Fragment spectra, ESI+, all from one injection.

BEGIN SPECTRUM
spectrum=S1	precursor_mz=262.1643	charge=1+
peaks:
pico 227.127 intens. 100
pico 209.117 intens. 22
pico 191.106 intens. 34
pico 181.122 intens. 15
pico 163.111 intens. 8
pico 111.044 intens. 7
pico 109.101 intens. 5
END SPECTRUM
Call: Composition C12H24NO5+; not identified further. Estimated probability 1.00. Retention time: 8.5 min.
Fragment ions: 109.101 = C8H13+; 111.044 = C6H7O2+; 163.111 = C11H15O+ (CH9NO4 lost); 181.122 = C11H17O2+ (CH7NO3 lost); 191.106 = C12H15O2+ (H9NO3 lost); 209.117 = C12H17O3+ (2 H2O + NH3 lost); 227.127 = C12H19O4+ (H2O + NH3 lost)

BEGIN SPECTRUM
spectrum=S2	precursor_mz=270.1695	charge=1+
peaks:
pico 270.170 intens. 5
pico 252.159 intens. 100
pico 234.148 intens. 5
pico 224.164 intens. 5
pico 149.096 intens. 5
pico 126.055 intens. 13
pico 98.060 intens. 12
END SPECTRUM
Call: Likely formula C14H23NO4 ([M+H]+, ion C14H24NO4+). Estimated probability 0.97. Retention time: 8.3 min.
Fragment ions: 98.060 = C5H8NO+; 126.055 = C6H8NO2+; 149.096 = C10H13O+; 224.164 = C13H22NO2+ (CH2O2 lost); 234.148 = C14H20NO2+ (2 H2O lost); 252.159 = C14H22NO3+ (H2O lost); 270.170 = C14H24NO4+ precursor
Ranked candidates for C14H23NO4 [M+H]+: O=C(O)CCCCCCCC(=O)CN1CCCC1=O (in silico), p=0.14; none of these, p=0.86

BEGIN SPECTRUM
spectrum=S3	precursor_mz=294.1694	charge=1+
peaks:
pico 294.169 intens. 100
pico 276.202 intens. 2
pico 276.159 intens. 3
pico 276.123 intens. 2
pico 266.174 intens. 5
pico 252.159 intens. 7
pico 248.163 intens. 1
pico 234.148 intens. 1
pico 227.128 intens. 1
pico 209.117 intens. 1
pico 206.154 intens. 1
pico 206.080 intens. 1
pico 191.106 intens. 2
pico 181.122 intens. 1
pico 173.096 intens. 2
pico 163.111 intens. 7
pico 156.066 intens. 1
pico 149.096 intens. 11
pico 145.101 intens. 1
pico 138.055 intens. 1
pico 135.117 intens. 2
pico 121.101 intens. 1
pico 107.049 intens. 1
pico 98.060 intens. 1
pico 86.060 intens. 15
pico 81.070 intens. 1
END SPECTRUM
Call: Composition C16H24NO4+; not identified further. Estimated probability 0.99. Retention time: 8.6 min.
Fragment ions: 81.070 = C6H9+; 86.060 = C4H8NO+; 98.060 = C5H8NO+; 107.049 = C7H7O+; 121.101 = C9H13+; 135.117 = C10H15+; 138.055 = C7H8NO2+; 145.101 = C11H13+; 149.096 = C10H13O+; 156.066 = C7H10NO3+; 163.111 = C11H15O+; 173.096 = C12H13O+; 181.122 = C11H17O2+; 191.106 = C12H15O2+; 206.080 = C11H12NO3+ (C5H12O lost); 206.154 = C13H20NO+ (C3H4O3 lost); 209.117 = C12H17O3+ (C4H7NO lost); 227.128 = C12H19O4+ (C4H5N lost); 234.148 = C14H20NO2+ (C2H4O2 lost); 248.163 = C15H22NO2+ (CH2O2 lost); 252.159 = C14H22NO3+ (C2H2O lost); 266.174 = C15H24NO3+ (CO lost); 276.159 = C16H22NO3+ (H2O lost); 294.169 = C16H24NO4+ precursor

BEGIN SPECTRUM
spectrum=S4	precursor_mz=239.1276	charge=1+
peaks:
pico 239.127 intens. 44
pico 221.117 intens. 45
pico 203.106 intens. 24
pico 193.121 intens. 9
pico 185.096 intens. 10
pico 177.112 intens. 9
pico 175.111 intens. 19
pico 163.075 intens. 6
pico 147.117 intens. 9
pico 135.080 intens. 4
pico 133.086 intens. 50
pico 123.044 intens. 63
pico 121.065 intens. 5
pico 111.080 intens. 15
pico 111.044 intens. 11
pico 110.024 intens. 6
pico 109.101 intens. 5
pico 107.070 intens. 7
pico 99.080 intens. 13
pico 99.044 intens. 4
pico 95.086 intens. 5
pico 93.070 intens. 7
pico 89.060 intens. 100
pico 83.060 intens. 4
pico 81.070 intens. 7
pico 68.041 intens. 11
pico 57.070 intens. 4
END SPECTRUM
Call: Likely formula C13H18O4 ([M+H]+, ion C13H19O4+). Estimated probability 0.96. Retention time: 8.7 min.
Fragment ions: 57.070 = C4H9+; 81.070 = C6H9+; 89.060 = C4H9O2+; 93.070 = C7H9+; 95.086 = C7H11+; 99.044 = C5H7O2+; 99.080 = C6H11O+; 107.070 = C4H11O3+; 109.101 = C8H13+; 111.044 = C6H7O2+; 111.080 = C7H11O+; 121.065 = C8H9O+; 123.044 = C7H7O2+; 133.086 = C6H13O3+; 135.080 = C9H11O+; 147.117 = C11H15+ (C2H4O4 lost); 163.075 = C10H11O2+ (C3H8O2 lost); 175.111 = C12H15O+ (CH2O2 + H2O lost); 185.096 = C13H13O+ (3 H2O lost); 193.121 = C12H17O2+ (CH2O2 lost); 203.106 = C13H15O2+ (2 H2O lost); 221.117 = C13H17O3+ (H2O lost); 239.127 = C13H19O4+ precursor

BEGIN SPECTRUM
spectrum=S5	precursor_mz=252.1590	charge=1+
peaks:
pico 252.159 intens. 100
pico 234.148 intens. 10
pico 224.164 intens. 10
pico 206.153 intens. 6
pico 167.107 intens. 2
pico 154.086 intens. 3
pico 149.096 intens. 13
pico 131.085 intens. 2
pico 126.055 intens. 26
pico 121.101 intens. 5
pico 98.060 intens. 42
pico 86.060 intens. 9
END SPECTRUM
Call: Composition C14H22NO3+; not identified further. Estimated probability 1.00. Retention time: 8.3 min.
Fragment ions: 86.060 = C4H8NO+; 98.060 = C5H8NO+; 121.101 = C9H13+; 126.055 = C6H8NO2+; 131.085 = C10H11+; 149.096 = C10H13O+; 154.086 = C8H12NO2+ (C6H10O lost); 167.107 = C10H15O2+ (C4H7NO lost); 206.153 = C13H20NO+ (CH2O2 lost); 224.164 = C13H22NO2+ (CO lost); 234.148 = C14H20NO2+ (H2O lost); 252.159 = C14H22NO3+ precursor

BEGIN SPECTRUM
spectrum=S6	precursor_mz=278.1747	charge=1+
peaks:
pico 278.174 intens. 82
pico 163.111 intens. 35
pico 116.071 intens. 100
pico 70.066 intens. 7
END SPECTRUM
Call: Likely formula C16H23NO3 ([M+H]+, ion C16H24NO3+). Class: Carboxylic acids and derivatives. Estimated probability 0.90. Retention time: 8.5 min.
Fragment ions: 70.066 = C4H8N+; 116.071 = C5H10NO2+; 163.111 = C11H15O+; 278.174 = C16H24NO3+ precursor

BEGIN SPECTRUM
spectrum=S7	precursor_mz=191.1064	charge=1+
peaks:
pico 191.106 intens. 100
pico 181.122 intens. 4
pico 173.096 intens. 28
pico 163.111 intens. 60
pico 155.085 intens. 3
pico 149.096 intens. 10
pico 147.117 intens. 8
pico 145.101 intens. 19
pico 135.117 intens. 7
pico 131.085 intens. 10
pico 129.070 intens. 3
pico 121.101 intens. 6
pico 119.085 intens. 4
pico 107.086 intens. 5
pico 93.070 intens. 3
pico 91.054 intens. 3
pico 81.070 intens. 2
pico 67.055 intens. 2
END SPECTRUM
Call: Composition C12H15O2+; not identified further. Estimated probability 1.00. Retention time: 8.4 min.
Fragment ions: 67.055 = C5H7+; 81.070 = C6H9+; 91.054 = C7H7+; 93.070 = C7H9+ (C5H6O2 lost); 107.086 = C8H11+ (C4H4O2 lost); 119.085 = C9H11+ (C3H4O2 lost); 121.101 = C9H13+ (C3H2O2 lost); 129.070 = C10H9+ (C2H6O2 lost); 131.085 = C10H11+ (C2H4O2 lost); 135.117 = C10H15+ (C2O2 lost); 145.101 = C11H13+ (CH2O2 lost); 147.117 = C11H15+ (CO2 lost); 149.096 = C10H13O+ (C2H2O lost); 155.085 = C12H11+ (2 H2O lost); 163.111 = C11H15O+ (CO lost); 173.096 = C12H13O+ (H2O lost); 191.106 = C12H15O2+ precursor

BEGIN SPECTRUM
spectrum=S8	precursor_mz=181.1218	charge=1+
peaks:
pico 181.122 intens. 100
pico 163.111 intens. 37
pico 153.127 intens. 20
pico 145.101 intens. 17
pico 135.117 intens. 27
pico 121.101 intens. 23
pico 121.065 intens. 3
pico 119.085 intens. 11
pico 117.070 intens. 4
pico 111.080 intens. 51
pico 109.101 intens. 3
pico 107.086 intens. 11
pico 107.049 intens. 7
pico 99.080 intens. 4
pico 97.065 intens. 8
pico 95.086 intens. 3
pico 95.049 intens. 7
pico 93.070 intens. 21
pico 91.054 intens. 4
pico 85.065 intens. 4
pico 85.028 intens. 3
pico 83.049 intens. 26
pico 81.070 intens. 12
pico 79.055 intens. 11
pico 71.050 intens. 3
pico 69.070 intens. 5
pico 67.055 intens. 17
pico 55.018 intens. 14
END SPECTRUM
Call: Composition C11H17O2+; not identified further. Estimated probability 1.00. Retention time: 8.4 min.
Fragment ions: 55.018 = C3H3O+; 67.055 = C5H7+; 69.070 = C5H9+; 71.050 = C4H7O+; 79.055 = C6H7+; 81.070 = C6H9+; 83.049 = C5H7O+ (C6H10O lost); 85.028 = C4H5O2+ (C7H12 lost); 85.065 = C5H9O+ (C6H8O lost); 91.054 = C7H7+ (C4H10O2 lost); 93.070 = C7H9+ (C4H8O2 lost); 95.049 = C6H7O+ (C5H10O lost); 95.086 = C7H11+ (C4H6O2 lost); 97.065 = C6H9O+ (C5H8O lost); 99.080 = C6H11O+ (C5H6O lost); 107.049 = C7H7O+ (C4H10O lost); 107.086 = C8H11+ (C3H6O2 lost); 109.101 = C8H13+ (C3H4O2 lost); 111.080 = C7H11O+ (C4H6O lost); 117.070 = C9H9+ (C2H8O2 lost); 119.085 = C9H11+ (C2H6O2 lost); 121.065 = C8H9O+ (C3H8O lost); 121.101 = C9H13+ (C2H4O2 lost); 135.117 = C10H15+ (CH2O2 lost); 145.101 = C11H13+ (2 H2O lost); 153.127 = C10H17O+ (CO lost); 163.111 = C11H15O+ (H2O lost); 181.122 = C11H17O2+ precursor

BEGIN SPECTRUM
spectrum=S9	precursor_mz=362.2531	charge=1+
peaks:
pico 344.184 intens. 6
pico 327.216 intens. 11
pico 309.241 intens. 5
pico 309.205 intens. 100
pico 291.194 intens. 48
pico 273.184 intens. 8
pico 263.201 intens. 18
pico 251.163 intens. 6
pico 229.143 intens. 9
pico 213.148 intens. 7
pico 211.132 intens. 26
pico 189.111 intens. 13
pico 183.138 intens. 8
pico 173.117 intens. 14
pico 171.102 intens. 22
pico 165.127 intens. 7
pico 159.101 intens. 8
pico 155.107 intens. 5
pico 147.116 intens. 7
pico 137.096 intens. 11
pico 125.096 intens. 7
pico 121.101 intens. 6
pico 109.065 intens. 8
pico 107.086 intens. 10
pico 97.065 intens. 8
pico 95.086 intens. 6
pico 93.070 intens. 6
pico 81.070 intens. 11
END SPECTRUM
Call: Likely formula C18H32O6 ([M+NH4]+, ion C18H36NO6+). Estimated probability 0.95. Retention time: 8.6 min.
Fragment ions: 81.070 = C6H9+; 93.070 = C7H9+; 95.086 = C7H11+; 97.065 = C6H9O+; 107.086 = C8H11+; 109.065 = C7H9O+; 121.101 = C9H13+; 125.096 = C8H13O+; 137.096 = C9H13O+; 147.116 = C11H15+; 155.107 = C9H15O2+; 159.101 = C8H15O3+; 165.127 = C11H17O+; 171.102 = C9H15O3+; 173.117 = C9H17O3+; 183.138 = C11H19O2+; 189.111 = C9H17O4+; 213.148 = C12H21O3+; 229.143 = C12H21O4+; 251.163 = C15H23O3+; 263.201 = C17H27O2+ (CH9NO4 lost); 291.194 = C18H27O3+ (H9NO3 lost); 309.205 = C18H29O4+ (2 H2O + NH3 lost); 327.216 = C18H31O5+ (H2O + NH3 lost)

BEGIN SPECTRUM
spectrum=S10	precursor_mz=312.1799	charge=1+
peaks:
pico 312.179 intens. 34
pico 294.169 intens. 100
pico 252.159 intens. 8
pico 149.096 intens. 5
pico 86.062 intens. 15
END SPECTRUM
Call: Composition C16H26NO5+; not identified further. Estimated probability 1.00. Retention time: 8.6 min.
Fragment ions: 149.096 = C10H13O+; 252.159 = C14H22NO3+ (C2H4O2 lost); 294.169 = C16H24NO4+ (H2O lost); 312.179 = C16H26NO5+ precursor

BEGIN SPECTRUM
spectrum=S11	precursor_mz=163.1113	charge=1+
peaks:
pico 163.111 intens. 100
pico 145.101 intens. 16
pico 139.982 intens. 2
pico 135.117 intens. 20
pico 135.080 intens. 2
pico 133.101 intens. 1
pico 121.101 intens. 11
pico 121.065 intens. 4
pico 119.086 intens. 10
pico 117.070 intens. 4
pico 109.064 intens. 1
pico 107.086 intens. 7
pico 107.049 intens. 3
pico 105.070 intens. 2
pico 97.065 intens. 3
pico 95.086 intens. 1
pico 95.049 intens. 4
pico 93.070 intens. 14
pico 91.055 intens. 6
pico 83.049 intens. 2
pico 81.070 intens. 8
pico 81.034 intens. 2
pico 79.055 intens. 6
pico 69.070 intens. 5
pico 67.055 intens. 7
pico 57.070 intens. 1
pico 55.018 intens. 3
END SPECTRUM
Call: Composition C11H15O+; not identified further. Estimated probability 1.00. Retention time: 8.4 min.
Fragment ions: 55.018 = C3H3O+; 57.070 = C4H9+; 67.055 = C5H7+ (C6H8O lost); 69.070 = C5H9+ (C6H6O lost); 79.055 = C6H7+ (C5H8O lost); 81.034 = C5H5O+ (C6H10 lost); 81.070 = C6H9+ (C5H6O lost); 83.049 = C5H7O+ (C6H8 lost); 91.055 = C7H7+ (C4H8O lost); 93.070 = C7H9+ (C4H6O lost); 95.049 = C6H7O+ (C5H8 lost); 95.086 = C7H11+ (C4H4O lost); 97.065 = C6H9O+ (C5H6 lost); 105.070 = C8H9+ (C3H6O lost); 107.049 = C7H7O+ (C4H8 lost); 107.086 = C8H11+ (C3H4O lost); 109.064 = C7H9O+ (C4H6 lost); 117.070 = C9H9+ (C2H6O lost); 119.086 = C9H11+ (C2H4O lost); 121.065 = C8H9O+ (C3H6 lost); 121.101 = C9H13+ (C2H2O lost); 133.101 = C10H13+ (CH2O lost); 135.080 = C9H11O+ (C2H4 lost); 135.117 = C10H15+ (CO lost); 145.101 = C11H13+ (H2O lost); 163.111 = C11H15O+ precursor

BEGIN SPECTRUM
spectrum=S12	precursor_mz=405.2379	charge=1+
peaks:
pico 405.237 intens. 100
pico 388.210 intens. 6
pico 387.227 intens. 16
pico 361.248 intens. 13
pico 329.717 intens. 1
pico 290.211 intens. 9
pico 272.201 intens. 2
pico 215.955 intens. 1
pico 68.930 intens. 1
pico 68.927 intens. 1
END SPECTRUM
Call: Composition C22H33N2O5+; not identified further. Estimated probability 0.99. Retention time: 8.9 min.
Fragment ions: 272.201 = C18H26NO+; 290.211 = C18H28NO2+; 361.248 = C21H33N2O3+ (CO2 lost); 387.227 = C22H31N2O4+ (H2O lost); 405.237 = C22H33N2O5+ precursor

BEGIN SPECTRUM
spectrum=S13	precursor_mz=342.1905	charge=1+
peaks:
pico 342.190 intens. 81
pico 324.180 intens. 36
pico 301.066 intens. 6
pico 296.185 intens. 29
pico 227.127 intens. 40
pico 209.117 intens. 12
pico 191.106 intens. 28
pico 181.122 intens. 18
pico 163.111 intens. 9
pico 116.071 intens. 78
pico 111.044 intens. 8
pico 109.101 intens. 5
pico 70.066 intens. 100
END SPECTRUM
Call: Likely formula C17H27NO6 ([M+H]+, ion C17H28NO6+). Class: Carboxylic acids and derivatives. Estimated probability 0.99. Retention time: 8.6 min.
Fragment ions: 70.066 = C4H8N+; 109.101 = C8H13+; 111.044 = C6H7O2+; 116.071 = C5H10NO2+; 163.111 = C11H15O+; 181.122 = C11H17O2+; 191.106 = C12H15O2+; 209.117 = C12H17O3+; 227.127 = C12H19O4+; 296.185 = C16H26NO4+ (CH2O2 lost); 324.180 = C17H26NO5+ (H2O lost); 342.190 = C17H28NO6+ precursor
Ranked candidates for C17H27NO6 [M+H]+: O=C(O)CCCCCCCC(=O)CCC(=O)N1CCCC1C(=O)O (in silico), p=0.19; none of these, p=0.81

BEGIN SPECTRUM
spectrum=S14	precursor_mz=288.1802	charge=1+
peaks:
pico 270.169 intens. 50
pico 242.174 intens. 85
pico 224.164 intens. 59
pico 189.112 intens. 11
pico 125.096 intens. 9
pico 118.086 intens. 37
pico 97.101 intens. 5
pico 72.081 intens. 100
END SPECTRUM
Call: Likely formula C14H25NO5 ([M+H]+, ion C14H26NO5+). Class: Carboxylic acids and derivatives. Estimated probability 1.00. Retention time: 8.5 min.
Fragment ions: 72.081 = C4H10N+; 97.101 = C7H13+; 118.086 = C5H12NO2+; 125.096 = C8H13O+; 189.112 = C9H17O4+ (C5H9NO lost); 224.164 = C13H22NO2+ (CH2O2 + H2O lost); 242.174 = C13H24NO3+ (CH2O2 lost); 270.169 = C14H24NO4+ (H2O lost)
Ranked candidates for C14H25NO5 [M+H]+: CC(C)C(NC(=O)CCCCCCCC(=O)O)C(=O)O (in silico), p=0.19; none of these, p=0.81

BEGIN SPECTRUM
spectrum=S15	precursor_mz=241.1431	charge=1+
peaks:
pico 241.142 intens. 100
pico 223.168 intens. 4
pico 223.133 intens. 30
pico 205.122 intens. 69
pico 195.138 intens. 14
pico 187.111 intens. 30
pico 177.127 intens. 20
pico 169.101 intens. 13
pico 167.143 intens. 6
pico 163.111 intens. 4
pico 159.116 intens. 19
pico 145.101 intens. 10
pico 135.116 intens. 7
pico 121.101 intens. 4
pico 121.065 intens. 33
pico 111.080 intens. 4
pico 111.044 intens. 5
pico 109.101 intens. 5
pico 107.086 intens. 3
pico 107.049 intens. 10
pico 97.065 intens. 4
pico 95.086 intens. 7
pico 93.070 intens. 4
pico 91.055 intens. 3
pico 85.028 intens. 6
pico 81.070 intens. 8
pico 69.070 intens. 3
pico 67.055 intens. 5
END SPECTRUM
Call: Likely formula C13H20O4 ([M+H]+, ion C13H21O4+). Estimated probability 0.79. Retention time: 8.3 min.
Fragment ions: 67.055 = C5H7+; 69.070 = C5H9+; 81.070 = C6H9+; 85.028 = C4H5O2+; 91.055 = C7H7+; 93.070 = C7H9+; 95.086 = C7H11+; 97.065 = C6H9O+; 107.049 = C7H7O+; 107.086 = C8H11+; 109.101 = C8H13+; 111.044 = C6H7O2+; 111.080 = C7H11O+; 121.065 = C8H9O+; 121.101 = C9H13+; 135.116 = C10H15+; 145.101 = C11H13+ (C2H8O4 lost); 159.116 = C12H15+ (CH6O4 lost); 163.111 = C11H15O+ (C2H6O3 lost); 167.143 = C11H19O+ (C2H2O3 lost); 169.101 = C13H13+ (H8O4 lost); 177.127 = C12H17O+ (CH2O2 + H2O lost); 187.111 = C13H15O+ (3 H2O lost); 195.138 = C12H19O2+ (CH2O2 lost); 205.122 = C13H17O2+ (2 H2O lost); 223.133 = C13H19O3+ (H2O lost); 241.142 = C13H21O4+ precursor

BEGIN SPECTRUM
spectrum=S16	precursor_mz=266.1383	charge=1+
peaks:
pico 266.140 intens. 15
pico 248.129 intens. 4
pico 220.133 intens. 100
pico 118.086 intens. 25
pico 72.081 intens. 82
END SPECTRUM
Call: Composition C14H20NO4+; not identified further. Class: Carboxylic acids and derivatives. Estimated probability 0.99. Retention time: 8.6 min.
Fragment ions: 72.081 = C4H10N+; 118.086 = C5H12NO2+; 220.133 = C13H18NO2+ (CH2O2 lost); 266.140 = C14H20NO4+ precursor

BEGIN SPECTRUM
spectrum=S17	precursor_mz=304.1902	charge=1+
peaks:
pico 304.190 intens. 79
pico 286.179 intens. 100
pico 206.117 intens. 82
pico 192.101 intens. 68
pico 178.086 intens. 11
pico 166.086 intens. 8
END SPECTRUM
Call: Composition C18H26NO3+; not identified further. Estimated probability 1.00. Retention time: 8.7 min.
Fragment ions: 166.086 = C9H12NO2+; 178.086 = C10H12NO2+; 192.101 = C11H14NO2+; 206.117 = C12H16NO2+ (C6H10O lost); 286.179 = C18H24NO2+ (H2O lost); 304.190 = C18H26NO3+ precursor

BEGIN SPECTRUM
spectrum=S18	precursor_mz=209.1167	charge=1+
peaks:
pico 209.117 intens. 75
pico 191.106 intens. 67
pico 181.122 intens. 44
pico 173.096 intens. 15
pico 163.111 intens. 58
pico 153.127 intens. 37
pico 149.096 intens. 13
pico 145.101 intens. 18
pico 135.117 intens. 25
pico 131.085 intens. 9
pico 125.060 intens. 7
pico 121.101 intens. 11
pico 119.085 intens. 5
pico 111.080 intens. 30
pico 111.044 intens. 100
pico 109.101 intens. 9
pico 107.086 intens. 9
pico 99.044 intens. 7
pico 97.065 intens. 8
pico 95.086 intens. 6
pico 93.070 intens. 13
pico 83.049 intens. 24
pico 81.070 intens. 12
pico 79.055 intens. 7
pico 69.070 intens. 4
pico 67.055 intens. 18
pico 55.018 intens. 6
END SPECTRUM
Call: Composition C12H17O3+; not identified further. Estimated probability 1.00. Retention time: 8.4 min.
Fragment ions: 55.018 = C3H3O+; 67.055 = C5H7+; 69.070 = C5H9+; 79.055 = C6H7+; 81.070 = C6H9+; 83.049 = C5H7O+; 93.070 = C7H9+; 95.086 = C7H11+; 97.065 = C6H9O+; 99.044 = C5H7O2+; 107.086 = C8H11+; 109.101 = C8H13+; 111.044 = C6H7O2+ (C6H10O lost); 111.080 = C7H11O+ (C5H6O2 lost); 119.085 = C9H11+ (C3H6O3 lost); 121.101 = C9H13+ (C3H4O3 lost); 125.060 = C7H9O2+ (C5H8O lost); 131.085 = C10H11+ (C2H6O3 lost); 135.117 = C10H15+ (C2H2O3 lost); 145.101 = C11H13+ (CH2O2 + H2O lost); 149.096 = C10H13O+ (C2H4O2 lost); 153.127 = C10H17O+ (C2O2 lost); 163.111 = C11H15O+ (CH2O2 lost); 173.096 = C12H13O+ (2 H2O lost); 181.122 = C11H17O2+ (CO lost); 191.106 = C12H15O2+ (H2O lost); 209.117 = C12H17O3+ precursor

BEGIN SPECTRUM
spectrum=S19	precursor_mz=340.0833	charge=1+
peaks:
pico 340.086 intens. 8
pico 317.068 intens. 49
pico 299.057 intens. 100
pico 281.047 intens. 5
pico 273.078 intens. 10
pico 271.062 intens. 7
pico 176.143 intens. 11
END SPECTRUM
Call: No confident match or formula. Retention time: 8.5 min.

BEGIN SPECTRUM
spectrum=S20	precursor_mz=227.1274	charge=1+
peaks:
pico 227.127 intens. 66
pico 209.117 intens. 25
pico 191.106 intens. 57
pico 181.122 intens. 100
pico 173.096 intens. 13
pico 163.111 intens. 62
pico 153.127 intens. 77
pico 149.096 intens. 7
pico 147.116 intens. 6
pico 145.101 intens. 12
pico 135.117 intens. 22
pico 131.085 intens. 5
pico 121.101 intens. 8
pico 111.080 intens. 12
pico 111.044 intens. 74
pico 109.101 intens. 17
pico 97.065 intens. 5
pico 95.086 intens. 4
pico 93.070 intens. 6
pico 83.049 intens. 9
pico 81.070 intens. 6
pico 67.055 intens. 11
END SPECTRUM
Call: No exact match. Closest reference: Sebacic acid, O=C(O)CCCCCCCCC(=O)O ([M+H-H2O]+ 185.1172), shifted by +42.0106 (+C2H2O). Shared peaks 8, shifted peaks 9. Ion formula C12H19O4+. The scaffold is a hypothesis. Retention time: 8.4 min.
Fragment ions: 67.055 = C5H7+; 81.070 = C6H9+; 83.049 = C5H7O+; 93.070 = C7H9+; 95.086 = C7H11+; 97.065 = C6H9O+; 111.080 = C7H11O+; 121.101 = C9H13+; 131.085 = C10H11+ (C2H8O4 lost); 149.096 = C10H13O+ (C2H6O3 lost); 153.127 = C10H17O+ (C2H2O3 lost); 163.111 = C11H15O+ (CH2O2 + H2O lost); 173.096 = C12H13O+ (3 H2O lost); 181.122 = C11H17O2+ (CH2O2 lost); 191.106 = C12H15O2+ (2 H2O lost); 209.117 = C12H17O3+ (H2O lost); 227.127 = C12H19O4+ precursor

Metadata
Species: Solanum
MS platform: Q Exactive Plus
Preparation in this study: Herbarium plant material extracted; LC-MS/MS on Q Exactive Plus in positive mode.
Method: positive mode, Q Exactive Plus
Material: herbarium plant specimen
Project: RFA Herbarium Solanum samples 2018
MassIVE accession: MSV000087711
